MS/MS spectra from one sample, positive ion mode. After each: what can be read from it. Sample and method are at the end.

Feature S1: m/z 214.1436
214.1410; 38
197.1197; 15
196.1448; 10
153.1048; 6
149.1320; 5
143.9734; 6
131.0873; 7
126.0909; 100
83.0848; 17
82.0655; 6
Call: C11H20NO3+; most likely C11H19NO3 as [M+H]+. No structure assigned. Estimated probability 0.92. Retention time: 2.7 min.
Annotated peaks: m/z 82.0655 C5H8N+ (C6H12O3 lost) | m/z 83.0848 C6H11+ (C5H9NO3 lost) | m/z 126.0909 C7H12NO+ (C4H8O2 lost) | m/z 214.1410 precursor

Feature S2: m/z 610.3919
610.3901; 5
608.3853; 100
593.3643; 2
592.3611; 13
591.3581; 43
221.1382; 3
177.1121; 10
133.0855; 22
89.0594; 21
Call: Unknown. Retention time: 3.0 min.

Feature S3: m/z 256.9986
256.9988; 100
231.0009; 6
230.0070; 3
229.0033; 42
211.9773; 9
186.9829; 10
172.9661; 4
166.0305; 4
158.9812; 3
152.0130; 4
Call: C9H7Cl2N4O+; most likely C9H6Cl2N4O as [M+H]+. No structure assigned. Class: Benzene and substituted derivatives. Estimated probability 0.96. Retention time: 3.0 min.
Annotated peaks: m/z 172.9661 C6H3Cl2N2+ (C3H4N2O lost) | m/z 186.9829 C7H5Cl2N2+ (C2H2N2O lost) | m/z 211.9773 C8H4Cl2N3+ (CH3NO lost) | m/z 229.0033 C8H7Cl2N4+ (CO lost) | m/z 256.9988 precursor
Structure candidates for C9H6Cl2N4O [M+H]+, most likely first: 3-amino-6-(2,3-dichlorophenyl)-4H-1,2,4-triazin-5-one, Nc1nnc(-c2cccc(Cl)c2Cl)c(=O)[nH]1 (0.48) | not listed (0.52)

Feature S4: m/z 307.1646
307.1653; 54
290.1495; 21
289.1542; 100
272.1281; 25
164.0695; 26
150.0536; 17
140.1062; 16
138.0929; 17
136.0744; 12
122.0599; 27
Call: C16H23N2O4+; most likely C16H22N2O4 as [M+H]+. No structure assigned. Estimated probability 0.73. Retention time: 3.3 min.
Annotated peaks: m/z 122.0599 C7H8NO+ (C9H15NO3 lost) | m/z 136.0744 C8H10NO+ (C8H13NO3 lost) | m/z 140.1062 C8H14NO+ (C8H9NO3 lost) | m/z 150.0536 C8H8NO2+ (C8H15NO2 lost) | m/z 164.0695 C9H10NO2+ (C7H13NO2 lost) | m/z 272.1281 C16H18NO3+ (H2O + NH3 lost) | m/z 289.1542 C16H21N2O3+ (H2O lost) | m/z 307.1653 precursor

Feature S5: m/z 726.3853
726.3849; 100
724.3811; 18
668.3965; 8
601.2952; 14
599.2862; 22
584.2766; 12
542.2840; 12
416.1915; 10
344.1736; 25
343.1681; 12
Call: Not annotated. Retention time: 4.6 min.

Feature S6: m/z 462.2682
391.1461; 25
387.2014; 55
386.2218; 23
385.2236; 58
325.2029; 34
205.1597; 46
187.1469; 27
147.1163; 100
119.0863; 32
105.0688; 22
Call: Composition C22H40NO9+; not identified further. Estimated probability 0.93. Retention time: 4.9 min.
Annotated peaks: m/z 105.0688 C8H9+ | m/z 119.0863 C9H11+ | m/z 147.1163 C11H15+ | m/z 187.1469 C14H19+ | m/z 325.2029 C21H27NO2+• | m/z 385.2236 C20H33O7+ (C2H7NO2 lost) | m/z 387.2014 C19H31O8+ (C3H9NO lost)

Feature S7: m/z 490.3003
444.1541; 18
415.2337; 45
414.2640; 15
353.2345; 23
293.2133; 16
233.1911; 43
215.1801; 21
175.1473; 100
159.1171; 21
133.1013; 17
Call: Composition C24H44NO9+; not identified further. Estimated probability 0.96. Retention time: 5.4 min.
Annotated peaks: m/z 133.1013 C10H13+ | m/z 159.1171 C12H15+ | m/z 175.1473 C13H19+ | m/z 215.1801 C16H23+ | m/z 293.2133 C21H27N+• | m/z 353.2345 C23H31NO2+• | m/z 415.2337 C21H35O8+ (C3H9NO lost)

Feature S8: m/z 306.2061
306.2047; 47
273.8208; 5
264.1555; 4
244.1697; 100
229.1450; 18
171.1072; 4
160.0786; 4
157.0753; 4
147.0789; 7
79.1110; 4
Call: C18H28NO3+; most likely C18H27NO3 as [M+H]+. No structure assigned. Estimated probability 0.96. Retention time: 5.6 min.
Annotated peaks: m/z 229.1450 C15H19NO+• | m/z 244.1697 C16H22NO+ (C2H6O2 lost) | m/z 306.2047 precursor
Structure candidates for C18H27NO3 [M+H]+, most likely first: Droxypropine, CCC(=O)C1(c2ccccc2)CCN(CCOCCO)CC1 (0.32) | not listed (0.68)

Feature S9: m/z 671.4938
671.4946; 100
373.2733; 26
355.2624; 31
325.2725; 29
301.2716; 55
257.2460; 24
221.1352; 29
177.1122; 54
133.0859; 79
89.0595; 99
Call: C34H71O12+; most likely C34H70O12 as [M+H]+. No structure assigned. Class: Organooxygen compounds. Estimated probability 0.91. Retention time: 6.5 min.
Annotated peaks: m/z 89.0595 C4H9O2+ | m/z 133.0859 C6H13O3+ | m/z 177.1122 C8H17O4+ | m/z 257.2460 C16H33O2+ | m/z 301.2716 C18H37O3+ | m/z 325.2725 C20H37O3+ | m/z 355.2624 C24H35O2+ | m/z 671.4946 precursor
Structure candidates for C34H70O12 [M+H]+, most likely first: CCCCCCCCCCCCOCCOCCOCCOCCOCCOCCOCCOCCOCCOCCOCCO (0.45) | not listed (0.55)

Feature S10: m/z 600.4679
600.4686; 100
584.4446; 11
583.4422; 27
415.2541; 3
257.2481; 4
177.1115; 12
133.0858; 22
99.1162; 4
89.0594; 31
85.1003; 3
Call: [M+NH4]+ of C30H62O10. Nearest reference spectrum Polidocanol, C(COCCOCCO)OCCOCCOCCOCCOCCOCCOCCCCCCCCCCCC; the fit is partial, so an isomer is as likely. Chain, branch and double-bond positions are not determined. Belongs to Organooxygen compounds. Retention time: 6.5 min.
Annotated peaks: m/z 85.1003 C6H13+ | m/z 89.0594 C4H9O2+ | m/z 99.1162 C7H15+ | m/z 133.0858 C6H13O3+ | m/z 177.1115 C8H17O4+ | m/z 257.2481 C16H33O2+ | m/z 415.2541 C18H39O10+ (C12H27N lost) | m/z 583.4422 C30H63O10+ (NH3 lost) | m/z 600.4686 precursor

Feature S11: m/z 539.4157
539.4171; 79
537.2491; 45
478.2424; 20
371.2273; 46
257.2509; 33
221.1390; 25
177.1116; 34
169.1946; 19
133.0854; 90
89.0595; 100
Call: C28H59O9+; most likely C28H58O9 as [M+H]+. No structure assigned. Estimated probability 0.95. Retention time: 6.6 min.
Annotated peaks: m/z 89.0595 C4H9O2+ | m/z 133.0854 C6H13O3+ | m/z 169.1946 C12H25+ | m/z 177.1116 C8H17O4+ | m/z 221.1390 C10H21O5+ | m/z 371.2273 C16H35O9+ (C12H24 lost) | m/z 539.4171 precursor
Structure candidates for C28H58O9 [M+H]+, most likely first: Octaethylene glycol monododecyl ether, CCCCCCCCCCCCOCCOCCOCCOCCOCCOCCOCCOCCO (0.24) | not listed (0.76)

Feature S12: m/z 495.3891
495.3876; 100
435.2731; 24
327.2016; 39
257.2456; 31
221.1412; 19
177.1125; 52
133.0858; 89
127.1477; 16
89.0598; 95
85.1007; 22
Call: C26H55O8+; most likely C26H54O8 as [M+H]+. No structure assigned. Class: Organooxygen compounds. Estimated probability 0.93. Retention time: 6.6 min.
Annotated peaks: m/z 85.1007 C6H13+ | m/z 89.0598 C4H9O2+ | m/z 127.1477 C9H19+ | m/z 133.0858 C6H13O3+ | m/z 177.1125 C8H17O4+ | m/z 257.2456 C16H33O2+ | m/z 327.2016 C14H31O8+ (C12H24 lost) | m/z 495.3876 precursor
Structure candidates for C26H54O8 [M+H]+, most likely first: Dodecylheptaglycol, CCCCCCCCCCCCOCCOCCOCCOCCOCCOCCOCCO (0.48) | not listed (0.52)

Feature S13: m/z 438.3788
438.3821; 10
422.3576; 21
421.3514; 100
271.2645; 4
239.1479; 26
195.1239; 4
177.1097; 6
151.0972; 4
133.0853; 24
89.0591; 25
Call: C23H52NO6+; most likely C23H48O6 as [M+NH4]+. No structure assigned. Class: Organooxygen compounds. Estimated probability 0.97. Retention time: 6.9 min.
Annotated peaks: m/z 239.1479 C10H23O6+ (C13H29N lost) | m/z 421.3514 C23H49O6+ (NH3 lost) | m/z 438.3821 precursor
Structure candidates for C23H48O6 [M+NH4]+, most likely first: 2-[2-[2-[2-(2-tridecoxyethoxy)ethoxy]ethoxy]ethoxy]ethanol, CCCCCCCCCCCCCOCCOCCOCCOCCOCCO (0.37) | CCCCCCCCCCC(C)COCCOCCOCCOCCOCCO (in silico) (0.03) | not listed (0.60)

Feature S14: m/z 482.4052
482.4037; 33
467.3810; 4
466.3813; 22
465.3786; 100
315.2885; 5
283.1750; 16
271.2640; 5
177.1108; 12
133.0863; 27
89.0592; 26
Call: C25H56NO7+; most likely C25H52O7 as [M+NH4]+. No structure assigned. Class: Organooxygen compounds. Estimated probability 0.90. Retention time: 6.9 min.
Annotated peaks: m/z 283.1750 C12H27O7+ (C13H29N lost) | m/z 465.3786 C25H53O7+ (NH3 lost) | m/z 482.4037 precursor
Structure candidates for C25H52O7 [M+NH4]+, most likely first: CCCCCCCCCCCCCOCCOCCOCCOCCOCCOCCO (0.33) | CC(C)CCCCCCCCCCOCCOCCOCCOCCOCCOCCO (0.15) | not listed (0.52)

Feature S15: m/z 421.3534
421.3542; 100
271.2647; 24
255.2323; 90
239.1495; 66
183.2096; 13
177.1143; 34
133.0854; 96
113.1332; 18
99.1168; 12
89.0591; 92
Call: Composition C23H49O6+; not identified further. Class: Organooxygen compounds. Estimated probability 0.99. Possibly an in-source product of S13. Retention time: 7.0 min.
Annotated peaks: m/z 99.1168 C7H15+ | m/z 113.1332 C8H17+ | m/z 183.2096 C13H27+ | m/z 239.1495 C10H23O6+ (C13H26 lost) | m/z 421.3542 precursor

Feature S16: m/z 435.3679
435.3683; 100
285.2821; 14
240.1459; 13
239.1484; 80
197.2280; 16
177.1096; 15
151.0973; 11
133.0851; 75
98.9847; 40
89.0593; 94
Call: C24H51O6+; most likely C24H50O6 as [M+H]+. No structure assigned. Class: Organooxygen compounds. Estimated probability 0.96. Retention time: 7.3 min.
Annotated peaks: m/z 239.1484 C10H23O6+ (C14H28 lost) | m/z 435.3683 precursor
Structure candidates for C24H50O6 [M+H]+, most likely first: CCCCCCCCCCCCCCOCCOCCOCCOCCOCCO (0.47) | not listed (0.53)

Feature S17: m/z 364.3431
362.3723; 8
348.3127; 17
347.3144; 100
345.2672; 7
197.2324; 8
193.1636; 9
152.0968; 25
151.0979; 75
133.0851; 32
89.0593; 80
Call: C20H46NO4+; most likely C20H42O4 as [M+NH4]+. No structure assigned. Class: Organooxygen compounds. Estimated probability 0.93. Retention time: 7.3 min.
Annotated peaks: m/z 347.3144 C20H43O4+ (NH3 lost)
Structure candidates for C20H42O4 [M+NH4]+, most likely first: 2-[2-(2-tetradecoxyethoxy)ethoxy]ethanol, CCCCCCCCCCCCCCOCCOCCOCCO (0.47) | not listed (0.53)

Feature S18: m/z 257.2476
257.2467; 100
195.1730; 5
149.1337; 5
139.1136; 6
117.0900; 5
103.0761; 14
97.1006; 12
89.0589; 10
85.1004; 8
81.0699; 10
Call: Composition C16H33O2+; not identified further. Class: Fatty Acyls. Estimated probability 1.00. Retention time: 7.6 min.
Annotated peaks: m/z 81.0699 C6H9+ (C10H24O2 lost) | m/z 85.1004 C6H13+ (C10H20O2 lost) | m/z 97.1006 C7H13+ (C9H20O2 lost) | m/z 103.0761 C5H11O2+ (C11H22 lost) | m/z 117.0900 C6H13O2+ (C10H20 lost) | m/z 195.1730 C13H23O+ (C3H10O lost) | m/z 257.2467 precursor
Structure candidates for C16H32O2 [M+H]+, most likely first: Methyl pentadecanoate, CCCCCCCCCCCCCCC(=O)OC (0.24) | not listed (0.76)

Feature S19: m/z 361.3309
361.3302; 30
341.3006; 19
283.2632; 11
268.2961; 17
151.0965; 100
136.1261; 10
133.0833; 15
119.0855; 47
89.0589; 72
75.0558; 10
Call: C21H45O4+; most likely C21H44O4 as [M+H]+. No structure assigned. Class: Organooxygen compounds. Estimated probability 0.92. Retention time: 7.7 min.
Annotated peaks: m/z 119.0855 C9H11+ | m/z 151.0965 C6H15O4+ | m/z 283.2632 C18H35O2+ (C3H10O2 lost) | m/z 361.3302 precursor
Structure candidates for C21H44O4 [M+H]+, most likely first: 2-[2-(2-pentadecoxyethoxy)ethoxy]ethanol, CCCCCCCCCCCCCCCOCCOCCOCCO (0.44) | 1-[2-[2-(2-pentoxyethoxy)ethoxy]ethoxy]decane, CCCCCCCCCCOCCOCCOCCOCCCCC (0.04) | 1-[2-[2-(2-heptoxyethoxy)ethoxy]ethoxy]octane, CCCCCCCCOCCOCCOCCOCCCCCCC (0.03) | not listed (0.49)

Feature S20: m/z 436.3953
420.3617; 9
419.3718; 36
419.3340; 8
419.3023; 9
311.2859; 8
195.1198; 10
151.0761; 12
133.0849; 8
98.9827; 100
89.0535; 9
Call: Not annotated. Retention time: 7.9 min.

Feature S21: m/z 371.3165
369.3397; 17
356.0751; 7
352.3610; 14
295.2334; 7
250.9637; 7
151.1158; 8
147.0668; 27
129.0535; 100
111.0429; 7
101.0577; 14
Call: Composition C22H43O4+; not identified further. Estimated probability 0.95. Retention time: 8.3 min.
Annotated peaks: m/z 111.0429 C6H7O2+ | m/z 129.0535 C6H9O3+

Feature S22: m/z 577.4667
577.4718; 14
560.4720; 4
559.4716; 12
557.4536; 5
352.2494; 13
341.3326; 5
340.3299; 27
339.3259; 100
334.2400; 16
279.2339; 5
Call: C32H65O8+; most likely C32H64O8 as [M+H]+. No structure assigned. Estimated probability 0.91. Retention time: 8.6 min.
Annotated peaks: m/z 339.3259 C22H43O2+
Structure candidates for C32H64O8 [M+H]+, most likely first: CCCCCCCCCCCCCCCCCC(=O)OCCCCOCCOCCOCCOCCOCCO (0.19) | CCCCCCCCCCCCCCCCCCCC(=O)OCCOCCOCCOCCOCCOCCO (in silico) (0.13) | CCCCCCCCC=CCCCCCCCCOCCOCCOCCOCCOCCOCCOCCO (0.03) | not listed (0.65)

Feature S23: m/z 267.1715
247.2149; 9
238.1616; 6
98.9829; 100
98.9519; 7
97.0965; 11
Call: Composition C12H28O4P+; not identified further. Class: Organic phosphoric acids and derivatives. Estimated probability 1.00. Retention time: 8.7 min.
Annotated peaks: m/z 98.9829 H4O4P+ (C12H24 lost)
Structure candidates for C12H27O4P [M+H]+, most likely first: Tributyl phosphate, CCCCOP(=O)(OCCCC)OCCCC (0.34) | Triisobutyl phosphate, CC(C)COP(=O)(OCC(C)C)OCC(C)C (0.05) | not listed (0.61)

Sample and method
Source: Homo sapiens
Acquired on: maXis
Study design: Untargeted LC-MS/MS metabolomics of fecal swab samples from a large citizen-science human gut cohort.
Material: feces
Extract: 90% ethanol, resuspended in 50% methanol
Project: AmericanGut3K dataset
Repository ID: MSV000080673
